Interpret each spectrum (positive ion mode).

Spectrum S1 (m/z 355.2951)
(57.070, 18)
(81.070, 18)
(86.060, 319) <C4H8NO+>
(95.085, 12)
(96.996, 21)
(97.101, 13)
(107.085, 13)
(109.101, 15)
(116.053, 27)
(121.101, 15)
(140.143, 64) <C9H18N+>
(149.131, 13)
(156.065, 13)
(172.115, 99)
(234.037, 109)
(235.205, 21)
(258.861, 12)
(275.063, 22)
(276.872, 13)
(278.246, 50)
(308.898, 40)
(314.011, 112)
(320.257, 96) <C20H34NO2+ (H2O + NH3 lost)>
(331.913, 34)
(332.022, 162)
(332.913, 13)
(337.251, 14)
(338.268, 1000) <C20H36NO3+ (NH3 lost)>
-> The ion is C20H39N2O3+. Confidence 0.98. Retention 17.5 min.

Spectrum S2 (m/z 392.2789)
(67.055, 55) <C5H7+>
(68.050, 79) <C4H6N+>
(69.070, 70) <C5H9+>
(81.034, 70) <C5H5O+>
(81.070, 83) <C6H9+>
(82.066, 193) <C5H8N+>
(83.086, 56) <C6H11+>
(94.029, 101) <C5H4NO+>
(95.086, 91) <C7H11+>
(97.101, 49) <C7H13+>
(109.101, 48) <C8H13+>
(110.060, 417) <C6H8NO+>
(112.039, 243) <C5H6NO2+>
(119.085, 46) <C9H11+>
(134.060, 43) <C8H8NO+>
(136.039, 285) <C7H6NO2+>
(138.055, 64) <C7H8NO2+>
(148.039, 44) <C8H6NO2+>
(154.050, 98) <C7H8NO3+>
(245.225, 92) <C18H29+ (C5H9NO4 lost)>
(263.236, 208) <C18H31O+ (C5H7NO3 lost)>
(300.267, 44) <C21H34N+ (C2H4O4 lost)>
(312.268, 90) <C22H34N+ (CH4O4 lost)>
(330.278, 328) <C22H36NO+ (CH2O3 lost)>
(348.289, 446) <C22H38NO2+ (CO2 lost)>
(356.257, 274) <C23H34NO2+ (2 H2O lost)>
(374.268, 421) <C23H36NO3+ (H2O lost)>
(392.278, 1000) <C23H38NO4+ (precursor)>
-> The ion is C23H38NO4+. Confidence 0.96. Retention 17.6 min.

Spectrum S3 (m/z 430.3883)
(57.071, 24)
(95.086, 37)
(99.044, 27)
(109.101, 48) <C8H13+>
(121.101, 22)
(164.820, 22)
(165.091, 23)
(190.818, 19)
(216.122, 39)
(239.150, 21)
(258.314, 21)
(311.294, 1000) <C20H39O2+ (C5H13NO2 lost)>
(371.217, 19)
(430.389, 985) <C25H52NO4+ (precursor)>
-> The ion is C25H52NO4+. Confidence 0.93. Retention 17.5 min.

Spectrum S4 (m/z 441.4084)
(57.070, 82) <C4H9+>
(69.070, 104) <C5H9+>
(81.070, 165) <C6H9+>
(83.086, 106) <C6H11+>
(93.070, 72) <C7H9+>
(95.086, 477) <C7H11+>
(97.101, 139) <C7H13+>
(107.086, 82) <C8H11+>
(109.101, 480) <C8H13+>
(111.117, 82) <C8H15+>
(121.101, 173) <C9H13+>
(123.117, 333) <C9H15+>
(135.116, 280) <C10H15+>
(137.132, 96) <C10H17+>
(147.116, 82) <C11H15+>
(149.132, 408) <C11H17+>
(163.148, 296) <C12H19+>
(177.163, 152) <C13H21+>
(189.164, 98) <C14H21+>
(191.179, 485) <C14H23+>
(203.179, 95) <C15H23+>
(205.195, 154) <C15H25+>
(217.195, 145) <C16H25+>
(219.210, 311) <C16H27+>
(233.226, 135)
(279.268, 89)
(423.400, 239)
(441.409, 1000) <C31H53O+ (precursor)>
-> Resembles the [M+H]+ spectrum of 22-hydroxy-6-hopanone (CC(C)(O)C1CCC2(C)C1CCC1(C)C2CCC2C3(C)CCCC(C)(C)C3C(=O)CC21C, m/z 443.3884); the precursor differs by +CH2 -O. 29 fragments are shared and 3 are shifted. Formula C31H52O, [M+H]+. The scaffold is a hypothesis. Retention 17.8 min.

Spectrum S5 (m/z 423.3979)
(69.070, 54) <C5H9+>
(81.070, 140) <C6H9+>
(93.070, 45) <C7H9+>
(95.086, 265) <C7H11+>
(97.102, 61) <C7H13+>
(107.086, 79) <C8H11+>
(109.101, 279) <C8H13+>
(121.101, 190) <C9H13+>
(123.117, 186) <C9H15+>
(133.102, 41) <C10H13+>
(135.117, 109) <C10H15+>
(137.133, 99) <C10H17+>
(147.117, 57) <C11H15+>
(149.132, 241) <C11H17+>
(161.132, 62) <C12H17+>
(163.148, 204) <C12H19+>
(175.148, 63) <C13H19+>
(177.163, 196) <C13H21+>
(189.163, 96) <C14H21+>
(191.179, 291) <C14H23+>
(203.179, 150) <C15H23+>
(205.194, 93) <C15H25+>
(217.195, 113) <C16H25+>
(219.210, 86) <C16H27+>
(231.210, 92) <C17H27+ (C14H24 lost)>
(233.227, 47) <C17H29+ (C14H22 lost)>
(245.227, 41) <C18H29+ (C13H22 lost)>
(423.399, 1000) <C31H51+ (precursor)>
-> The ion is C31H51+. Confidence 0.92. Retention 18.0 min.

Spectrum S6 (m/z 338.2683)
(60.056, 7)
(67.055, 6)
(69.070, 10)
(81.070, 19)
(83.086, 8)
(86.060, 526) <C4H8NO+>
(95.049, 7)
(95.086, 18)
(97.101, 8)
(98.060, 27) <C5H8NO+>
(107.086, 6)
(109.101, 12)
(112.076, 15)
(123.117, 7)
(126.091, 6)
(133.102, 6)
(138.055, 14)
(138.091, 7)
(156.065, 33) <C7H10NO3+ (C13H26 lost)>
(193.195, 7)
(217.195, 11)
(235.205, 27) <C16H27O+ (C4H9NO2 lost)>
(278.247, 83) <C18H32NO+ (C2H4O2 lost)>
(292.263, 22) <C19H34NO+ (CH2O2 lost)>
(294.278, 7)
(320.258, 200) <C20H34NO2+ (H2O lost)>
(338.268, 1000) <C20H36NO3+ (precursor)>
-> The ion is C20H36NO3+. Confidence 0.99. Possibly an in-source product of S1. Retention 17.4 min.

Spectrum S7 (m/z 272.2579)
(55.055, 37) <C4H7+>
(57.070, 101) <C4H9+>
(58.066, 66)
(69.070, 170) <C5H9+>
(71.086, 87) <C5H11+>
(81.070, 42) <C6H9+ (C10H25NO2 lost)>
(83.086, 238) <C6H11+ (C10H23NO2 lost)>
(85.101, 42) <C6H13+ (C10H21NO2 lost)>
(86.060, 39)
(95.086, 45) <C7H11+ (C9H23NO2 lost)>
(97.065, 43) <C6H9O+ (C10H25NO lost)>
(97.101, 182) <C7H13+ (C9H21NO2 lost)>
(100.076, 52)
(109.101, 44) <C8H13+ (C8H21NO2 lost)>
(111.080, 42) <C7H11O+ (C9H23NO lost)>
(111.117, 79) <C8H15+ (C8H19NO2 lost)>
(114.091, 67)
(121.101, 37) <C9H13+ (C7H21NO2 lost)>
(123.117, 53) <C9H15+ (C7H19NO2 lost)>
(125.132, 32) <C9H17+ (C7H17NO2 lost)>
(128.107, 37)
(135.117, 59) <C10H15+ (C6H19NO2 lost)>
(149.132, 38) <C11H17+ (C5H17NO2 lost)>
(163.148, 31)
(219.211, 58) <C16H27+ (2 H2O + NH3 lost)>
(237.222, 34) <C16H29O+ (H2O + NH3 lost)>
(254.247, 114) <C16H32NO+ (H2O lost)>
(272.258, 1000) <C16H34NO2+ (precursor)>
-> The ion is C16H34NO2+. Confidence 1.00. Retention 17.5 min.

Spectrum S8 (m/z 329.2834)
(69.070, 54) <C5H9+>
(81.070, 103) <C6H9+>
(93.070, 67) <C7H9+>
(95.086, 133) <C7H11+>
(107.086, 69) <C8H11+>
(109.101, 136) <C8H13+>
(119.086, 62) <C9H11+>
(121.101, 89) <C9H13+>
(123.117, 56) <C9H15+>
(133.101, 82) <C10H13+ (C13H24O lost)>
(135.117, 90) <C10H15+ (C13H22O lost)>
(137.132, 46) <C10H17+ (C13H20O lost)>
(147.117, 95) <C11H15+ (C12H22O lost)>
(149.132, 81) <C11H17+ (C12H20O lost)>
(161.132, 117) <C12H17+ (C11H20O lost)>
(163.148, 69) <C12H19+ (C11H18O lost)>
(173.132, 52) <C13H17+ (C10H20O lost)>
(175.148, 48) <C13H19+ (C10H18O lost)>
(177.163, 63) <C13H21+ (C10H16O lost)>
(187.148, 75) <C14H19+ (C9H18O lost)>
(189.163, 64) <C14H21+ (C9H16O lost)>
(201.164, 59) <C15H21+ (C8H16O lost)>
(203.179, 101) <C15H23+ (C8H14O lost)>
(255.210, 51) <C19H27+ (C4H10O lost)>
(271.241, 141) <C20H31+ (C3H6O lost)>
(311.272, 273) <C23H35+ (H2O lost)>
(312.188, 51)
(329.283, 1000) <C23H37O+ (precursor)>
-> The ion is C23H37O+. Confidence 0.99. Retention 17.9 min.

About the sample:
Source: Solanum
Instrument: Q Exactive Plus
Preparation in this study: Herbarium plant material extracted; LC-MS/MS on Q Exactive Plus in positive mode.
Method: positive mode, Q Exactive Plus
Material: herbarium plant specimen
Project: RFA Herbarium Solanum samples 2018
Accession: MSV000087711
